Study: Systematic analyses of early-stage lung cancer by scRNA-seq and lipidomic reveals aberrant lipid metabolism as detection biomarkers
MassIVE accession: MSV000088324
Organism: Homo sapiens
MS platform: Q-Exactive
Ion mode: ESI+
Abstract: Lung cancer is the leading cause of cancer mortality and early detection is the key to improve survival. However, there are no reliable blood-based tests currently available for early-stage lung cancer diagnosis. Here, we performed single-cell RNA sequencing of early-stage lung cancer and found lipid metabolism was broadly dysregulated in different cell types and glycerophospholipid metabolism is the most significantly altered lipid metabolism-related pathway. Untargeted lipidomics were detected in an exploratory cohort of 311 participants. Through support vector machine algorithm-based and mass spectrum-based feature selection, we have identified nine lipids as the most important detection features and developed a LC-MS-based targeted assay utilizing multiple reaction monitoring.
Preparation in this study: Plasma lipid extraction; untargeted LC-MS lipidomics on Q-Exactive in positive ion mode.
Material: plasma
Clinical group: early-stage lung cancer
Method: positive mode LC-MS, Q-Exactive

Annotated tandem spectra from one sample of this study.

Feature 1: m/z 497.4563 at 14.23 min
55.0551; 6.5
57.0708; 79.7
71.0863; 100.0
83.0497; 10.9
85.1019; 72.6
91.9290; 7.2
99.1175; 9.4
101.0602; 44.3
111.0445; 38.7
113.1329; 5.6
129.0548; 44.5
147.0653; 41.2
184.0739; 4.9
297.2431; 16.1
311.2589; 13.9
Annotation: The ion is C31H61O4+. Class: Fatty Acyls.
Fragment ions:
311.2589 C19H35O3+
297.2431 C18H33O3+
147.0653 C6H11O4+
129.0548 C6H9O3+
113.1329 C8H17+
111.0445 C6H7O2+
101.0602 C5H9O2+
99.1175 C7H15+
85.1019 C6H13+
83.0497 C5H7O+
71.0863 C5H11+
57.0708 C4H9+
55.0551 C4H7+

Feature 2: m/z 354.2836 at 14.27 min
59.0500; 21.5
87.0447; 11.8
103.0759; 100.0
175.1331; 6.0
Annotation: C17H40NO6+; most likely C17H36O6 as [M+NH4]+. No structure assigned. Class: Organooxygen compounds.
Fragment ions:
175.1331 C9H19O3+
103.0759 C5H11O2+
87.0447 C4H7O2+
59.0500 C3H7O+
Chance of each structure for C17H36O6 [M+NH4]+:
CCCCOCCOCCOCOCCOCCOCCCC, p=42%
none of these, p=58%

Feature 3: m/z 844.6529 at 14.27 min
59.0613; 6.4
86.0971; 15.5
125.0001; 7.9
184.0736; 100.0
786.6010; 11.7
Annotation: The ion is C49H92NNaO6P+. This ion alone may not settle the call.
Fragment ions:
86.0971 C5H12N+

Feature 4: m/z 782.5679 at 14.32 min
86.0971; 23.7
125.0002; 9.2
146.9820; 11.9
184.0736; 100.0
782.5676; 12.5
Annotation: The ion is C42H82NNaO8P+. Class: Glycerophospholipids.
Fragment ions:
782.5676 C42H82NNaO8P+ (precursor)
146.9820 C2H5NaO4P+
86.0971 C5H12N+

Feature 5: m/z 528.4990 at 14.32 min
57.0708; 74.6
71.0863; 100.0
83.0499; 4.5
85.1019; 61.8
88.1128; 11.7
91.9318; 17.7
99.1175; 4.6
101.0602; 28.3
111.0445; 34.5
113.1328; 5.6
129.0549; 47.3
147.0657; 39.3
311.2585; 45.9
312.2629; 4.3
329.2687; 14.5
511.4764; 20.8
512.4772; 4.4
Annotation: C32H66NO4+; most likely C32H62O4 as [M+NH4]+. No structure assigned. Class: Fatty Acyls.
Fragment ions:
511.4764 C32H63O4+
329.2687 C19H37O4+
147.0657 C6H11O4+
129.0549 C6H9O3+
113.1328 C8H17+
111.0445 C6H7O2+
101.0602 C5H9O2+
99.1175 C7H15+
85.1019 C6H13+
83.0499 C5H7O+
71.0863 C5H11+
57.0708 C4H9+
Chance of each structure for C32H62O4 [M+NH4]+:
bis(11-methyldodecyl) hexanedioate, CC(C)CCCCCCCCCCOC(=O)CCCCC(=O)OCCCCCCCCCCC(C)C, p=23%
ditridecyl hexanedioate, CCCCCCCCCCCCCOC(=O)CCCCC(=O)OCCCCCCCCCCCCC, p=6%
bis(3-butylnonyl) hexanedioate, CCCCCCC(CCCC)CCOC(=O)CCCCC(=O)OCCC(CCCC)CCCCCC, p=5%
none of these, p=66%

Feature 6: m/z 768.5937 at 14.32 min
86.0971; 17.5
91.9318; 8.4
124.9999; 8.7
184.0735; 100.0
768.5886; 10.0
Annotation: ether phosphatidylcholine; PC O-36:4; C44H82NO7P; [M+H]+.
Fragment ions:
768.5886 C44H83NO7P+ (precursor)
184.0735 C5H15NO4P+
124.9999 C2H6O4P+
86.0971 C5H12N+

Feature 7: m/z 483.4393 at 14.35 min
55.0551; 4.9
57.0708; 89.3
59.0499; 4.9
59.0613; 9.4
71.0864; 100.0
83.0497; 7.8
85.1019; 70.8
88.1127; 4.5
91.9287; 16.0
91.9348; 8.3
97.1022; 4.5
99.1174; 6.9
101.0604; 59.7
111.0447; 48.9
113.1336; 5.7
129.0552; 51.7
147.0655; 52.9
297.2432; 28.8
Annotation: C30H59O4+; most likely C30H58O4 as [M+H]+. No structure assigned. Class: Fatty Acyls.
Fragment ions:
297.2432 C18H33O3+
147.0655 C6H11O4+
129.0552 C6H9O3+
113.1336 C8H17+
111.0447 C6H7O2+
101.0604 C5H9O2+
99.1174 C7H15+
97.1022 C7H13+
85.1019 C6H13+
83.0497 C5H7O+
71.0864 C5H11+
59.0499 C3H7O+
57.0708 C4H9+
55.0551 C4H7+
Chance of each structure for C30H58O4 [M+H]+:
bis(10-methylundecyl) hexanedioate, CC(C)CCCCCCCCCOC(=O)CCCCC(=O)OCCCCCCCCCC(C)C, p=24%
didodecyl hexanedioate, CCCCCCCCCCCCOC(=O)CCCCC(=O)OCCCCCCCCCCCC, p=9%
bis(2-ethyldecyl) hexanedioate, CCCCCCCCC(CC)COC(=O)CCCCC(=O)OCC(CC)CCCCCCCC, p=5%
bis(2-butyloctyl) hexanedioate, CCCCCCC(CCCC)COC(=O)CCCCC(=O)OCC(CCCC)CCCCCC, p=4%
none of these, p=58%

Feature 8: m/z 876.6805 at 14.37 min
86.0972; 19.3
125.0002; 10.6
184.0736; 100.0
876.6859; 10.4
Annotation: Level 3: PC O-44:6 | C52H94NO7P | [M+H]+. Sum composition; the individual chains are not resolved.
Fragment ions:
876.6859 C52H95NO7P+ (precursor)
184.0736 C5H15NO4P+
125.0002 C2H6O4P+
86.0972 C5H12N+
